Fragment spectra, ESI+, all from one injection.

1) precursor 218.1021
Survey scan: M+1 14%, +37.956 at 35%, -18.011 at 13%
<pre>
(98.0967,8) C6H12N+
(110.0602,9) C6H8NO+
(122.0602,14) C7H8NO+
(140.0705,9) C7H10NO2+
(152.0702,24) C8H10NO2+
(164.0704,14) C9H10NO2+
(182.0810,12) C9H12NO3+
(188.0919,28) C8H14NO4+
(200.0916,100) C9H14NO4+
(218.1040,35) C9H16NO5+ precursor
</pre>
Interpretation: The ion is C9H16NO5+. Observed at 431 s. Collision energy 35.
Structure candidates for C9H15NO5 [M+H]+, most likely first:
  COC1=C(NCO)CC(O)(CO)CC1=O (in silico) 0.20
  O=C1CCC2(CO)C(O)C(O)C(O)CN12 0.05
  something else 0.75

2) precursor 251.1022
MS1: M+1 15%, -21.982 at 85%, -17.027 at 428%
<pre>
(118.0652,20) C8H8N+
(144.9273,37)
(146.0599,58) C9H8NO+
(162.0785,39) C9H10N2O+•
(175.0865,21) C10H11N2O+
(177.0655,31) C9H9N2O2+
(187.0865,28) C11H11N2O+
(191.0811,39) C10H11N2O2+
(241.9872,23)
(251.1021,100) C12H15N2O4+ precursor
</pre>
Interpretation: The ion is C12H15N2O4+. Observed at 444 s. Collision energy 35.

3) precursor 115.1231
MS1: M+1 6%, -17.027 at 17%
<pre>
(55.0550,8) C4H7+
(70.0658,6) C4H8N+
(72.0814,100) C4H10N+
(98.0968,9) C6H12N+
(115.1231,24) C6H15N2+ precursor
</pre>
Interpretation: C6H15N2+; most likely C6H14N2 as [M+H]+. No structure assigned. Observed at 449 s. Collision energy 35.
Structure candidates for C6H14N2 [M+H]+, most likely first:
  2,4,5-trimethylimidazolidine, CC1NC(C)C(C)N1 0.05
  2-methyl-1,3-diazepane, CC1NCCCCN1 0.04
  N'-ethenylbutane-1,4-diamine, C=CNCCCCN 0.04
  2-(aziridin-1-yl)-2-methylpropan-1-amine, CC(C)(CN)N1CC1 0.03
  something else 0.84

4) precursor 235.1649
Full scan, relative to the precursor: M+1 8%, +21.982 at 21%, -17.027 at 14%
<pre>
(118.0864,100) C5H12NO2+
</pre>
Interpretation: The ion is C10H23N2O4+. Observed at 473 s. Collision energy 35.

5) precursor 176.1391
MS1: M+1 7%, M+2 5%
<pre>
(118.0865,100) C5H12NO2+
</pre>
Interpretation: The ion is C7H18N3O2+. Observed at 474 s. Collision energy 35.
Structure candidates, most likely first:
  3-[bis(2-hydroxyethyl)amino]propanimidamide, N=C(N)CCN(CCO)CCO as [M+H]+ 0.18
  3-[Bis(2-hydroxyethyl)amino]propanenitrile, N#CCCN(CCO)CCO as [M+NH4]+ 0.04
  something else 0.78

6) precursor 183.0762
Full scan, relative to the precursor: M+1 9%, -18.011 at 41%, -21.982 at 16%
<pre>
(57.0342,9) C3H5O+
(98.0604,60) C5H8NO+
(111.0919,6) C6H11N2+
(137.0708,7) C7H9N2O+
(138.0787,68) C7H10N2O+•
(139.0865,6) C7H11N2O+
(141.0657,18) C6H9N2O2+
(155.0813,48) C7H11N2O2+
(165.0657,10) C8H9N2O2+
(183.0763,100) C8H11N2O3+ precursor
</pre>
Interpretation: The ion is C8H11N2O3+. Observed at 480 s. Collision energy 35.

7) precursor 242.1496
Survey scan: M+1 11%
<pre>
(60.0815,29) C3H10N+
(98.0604,18) C5H8NO+
(138.0787,9)
(141.0657,5) C6H9N2O2+
(155.0814,14) C7H11N2O2+
(183.0763,100) C8H11N2O3+
</pre>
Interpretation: Best formula C11H19N3O3 as [M+H]+; not identified further. Observed at 481 s. Collision energy 35.

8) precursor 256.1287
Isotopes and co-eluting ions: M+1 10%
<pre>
(59.0610,8) C2H7N2+
(113.0350,10) C4H5N2O2+
(124.0394,55) C6H6NO2+
(151.0503,4) C7H7N2O2+
(153.0656,4) C7H9N2O2+
(170.9698,13)
(197.0555,36) C8H9N2O4+
(198.0760,100) C9H12NO4+
(217.0286,8)
(256.1291,25) C11H18N3O4+ precursor
</pre>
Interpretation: Ion C11H18N3O4+; neutral C11H17N3O4, RDBE 5; structure open. Observed at 483 s. Collision energy 35.

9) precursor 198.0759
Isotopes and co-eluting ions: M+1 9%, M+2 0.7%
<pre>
(57.0342,4) C3H5O+
(96.0448,11) C5H6NO+
(124.0393,100) C6H6NO2+
(198.0759,54) C9H12NO4+ precursor
</pre>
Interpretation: The ion is C9H12NO4+. Observed at 483 s. Collision energy 35.

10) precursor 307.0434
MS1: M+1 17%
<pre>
(53.0366,5)
(114.0557,6) C5H8NO2+
(128.1586,6)
(129.9357,5)
(175.0016,36) C5H4KN4O+
(226.8378,6)
(279.1716,7)
(307.0435,100) C10H12KN4O5+ precursor
</pre>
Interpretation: The ion is C10H12KN4O5+. This ion alone may not settle the call. Observed at 487 s. Collision energy 35.

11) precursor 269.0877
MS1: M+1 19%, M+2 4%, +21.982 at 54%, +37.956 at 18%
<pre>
(137.0457,100) C5H5N4O+
</pre>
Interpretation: The ion is C10H13N4O5+. Observed at 496 s. Collision energy 35.
Structure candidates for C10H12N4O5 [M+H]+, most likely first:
  Inosine, O=c1nc[nH]c2c1ncn2C1OC(CO)C(O)C1O 0.07
  Allopurinol riboside, OCC1OC(n2ncc3c(O)ncnc32)C(O)C1O 0.06
  something else 0.87

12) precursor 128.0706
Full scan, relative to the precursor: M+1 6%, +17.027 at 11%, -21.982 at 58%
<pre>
(82.0657,54) C5H8N+
(100.0761,18) C5H10NO+
(128.0707,100) C6H10NO2+ precursor
</pre>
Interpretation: The ion is C6H10NO2+. Observed at 509 s. Collision energy 35.
Structure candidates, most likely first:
  O=C(O)C1=NCCCC1 as [M+H]+ 0.31
  Isoguvacine, O=C(O)C1=CCNCC1 as [M+H]+ 0.07
  O=C(O)C1CCC(O)CN1 as [M+H-H2O]+ 0.04
  4-Methylene-proline, C=C1CNC(C(=O)O)C1 as [M+H]+ 0.04
  something else 0.54

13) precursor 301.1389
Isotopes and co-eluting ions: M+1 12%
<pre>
(163.0502,2)
(165.0658,5)
(193.0972,3) C10H13N2O2+
(209.0556,5)
(213.0868,14) C9H13N2O4+
(237.0869,3)
(242.1259,5) C11H18N2O4+•
(257.0765,17) C10H13N2O6+
(286.1156,11) C12H18N2O6+•
(301.1389,100) C13H21N2O6+ precursor
</pre>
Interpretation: Level 3: related to the [M+H]+ ion of a known compound, CCC=NC1=C(OC)C(=NCC(=O)O)CC(O)(CO)C1, with +O (+15.9949 Da). That gives C13H20N2O6 ([M+H]+). The scaffold is a hypothesis. Observed at 513 s. Collision energy 35.

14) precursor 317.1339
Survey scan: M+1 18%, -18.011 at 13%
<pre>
(154.0498,1) C7H8NO3+
(209.0914,2)
(210.0997,1)
(218.7787,4)
(229.0817,17) C9H13N2O5+
(253.0816,3) C11H13N2O5+
(258.1208,6) C11H18N2O5+•
(273.0710,5)
(302.1106,3) C12H18N2O7+•
(317.1339,100) C13H21N2O7+ precursor
</pre>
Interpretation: C13H21N2O7+; most likely C13H20N2O7 as [M+H]+. No structure assigned. Class: Carboxylic acids and derivatives. Observed at 520 s. Collision energy 35.
Structure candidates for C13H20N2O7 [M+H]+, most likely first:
  COC1=C(NCC(=O)O)CC(O)(CO)CC1=NC=C(O)CO (in silico) 0.13
  COC1=C(NC(C)C(=O)O)CC(O)(CO)CC1=NCC(=O)O (in silico) 0.04
  COC1=C(NC(CO)C(=O)O)CC(CO)CC1=NCC(=O)O 0.03
  something else 0.80

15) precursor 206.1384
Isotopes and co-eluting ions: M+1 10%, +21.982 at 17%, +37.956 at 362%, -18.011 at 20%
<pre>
(60.0815,40) C3H10N+
(69.0341,5) C4H5O+
(73.0291,11) C3H5O2+
(75.0446,5) C3H7O2+
(101.0601,5) C5H9O2+
(132.1020,5) C6H14NO2+
(147.0477,5)
(147.0650,15) C6H11O4+
(189.0741,7)
(206.1386,100) C9H20NO4+ precursor
</pre>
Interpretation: The ion is C9H20NO4+. Observed at 524 s. Collision energy 35.
Structure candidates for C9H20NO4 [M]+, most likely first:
  C[N+](C)(C)CCC(=O)OCC(O)CO (in silico) 0.11
  something else 0.89

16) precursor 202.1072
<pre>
(58.0658,10) C3H8N+
(68.9825,8)
(100.0887,9)
(118.8805,10)
(120.8786,14)
(142.0861,49) C7H12NO2+
(156.1017,24) C8H14NO2+
(160.1074,9)
(197.0074,14)
(202.1074,100) C9H16NO4+ precursor
</pre>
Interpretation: The ion is C9H16NO4+. Observed at 559 s. Collision energy 35.

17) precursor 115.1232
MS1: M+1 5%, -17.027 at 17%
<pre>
(55.0550,6) C4H7+
(70.0658,100) C4H8N+
(72.0814,77) C4H10N+
(98.0968,6) C6H12N+
(115.1232,16) C6H15N2+ precursor
</pre>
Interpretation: C6H15N2+; most likely C6H14N2 as [M+H]+. No structure assigned. Class: Organonitrogen compounds. Observed at 574 s. Collision energy 35.

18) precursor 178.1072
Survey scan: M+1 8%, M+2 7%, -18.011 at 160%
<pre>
(88.0398,17) C3H6NO2+
(96.0813,5) C6H10N+
(101.0601,5)
(102.0553,9) C4H8NO2+
(114.0916,18) C6H12NO+
(118.0865,14) C5H12NO2+
(132.1019,40) C6H14NO2+
(142.0863,8) C7H12NO2+
(160.0968,9) C7H14NO3+
(178.1073,100) C7H16NO4+ precursor
</pre>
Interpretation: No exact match. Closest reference: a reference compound, CC(O)CNC(CO)C(=O)O ([M+H]+ 164.0917), shifted by +14.0157 (+CH2). Ion C7H16NO4+, neutral C7H15NO4. The link is tentative. Observed at 586 s. Collision energy 35.

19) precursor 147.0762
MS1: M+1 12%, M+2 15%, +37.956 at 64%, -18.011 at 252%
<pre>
(84.0449,18) C4H6NO+
(86.9648,11)
(88.0398,100) C3H6NO2+
(101.0713,37) C4H9N2O+
(111.0407,9)
(119.1579,10)
(123.9643,57)
(130.0498,27) C5H8NO3+
</pre>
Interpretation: C5H11N2O3+; most likely C5H10N2O3 as [M+H]+. No structure assigned. Class: Carboxylic acids and derivatives. Observed at 649 s. Collision energy 35.
Structure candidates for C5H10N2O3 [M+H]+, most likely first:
  4-amino-2-(methylamino)-4-oxobutanoic acid, CNC(CC(N)=O)C(=O)O 0.18
  something else 0.82

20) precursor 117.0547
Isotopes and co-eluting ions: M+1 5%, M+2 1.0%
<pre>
(55.0550,46) C4H7+
(57.0342,80) C3H5O+
(71.0134,39) C3H3O2+
(71.0498,11) C4H7O+
(75.0447,35) C3H7O2+
(89.0238,20) C3H5O3+
(99.0444,19) C5H7O2+
(99.0555,4)
(117.0548,100) C5H9O3+ precursor
</pre>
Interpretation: The ion is C5H9O3+. Observed at 679 s. Collision energy 35.
Structure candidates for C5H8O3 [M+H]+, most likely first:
  4-hydroxyoxan-2-one, O=C1CC(O)CCO1 0.19
  4-(2-hydroxyethyl)oxetan-2-one, O=C1CC(CCO)O1 0.06
  something else 0.75

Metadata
Acquired on: Q Exactive
Study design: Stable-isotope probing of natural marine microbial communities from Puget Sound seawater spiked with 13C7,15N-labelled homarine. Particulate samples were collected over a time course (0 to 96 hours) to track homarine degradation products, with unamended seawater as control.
Sample: method: HILIC positive mode DDA; treatment: 13C7,15N-labelled homarine; dose: 90 nM; setting: Puget Sound seawater, 8 m depth, summer; time: 48 hours; material: marine particulate matter on filter; latitude and longitude as deposited: 48.15 N, 123.01 W
Study: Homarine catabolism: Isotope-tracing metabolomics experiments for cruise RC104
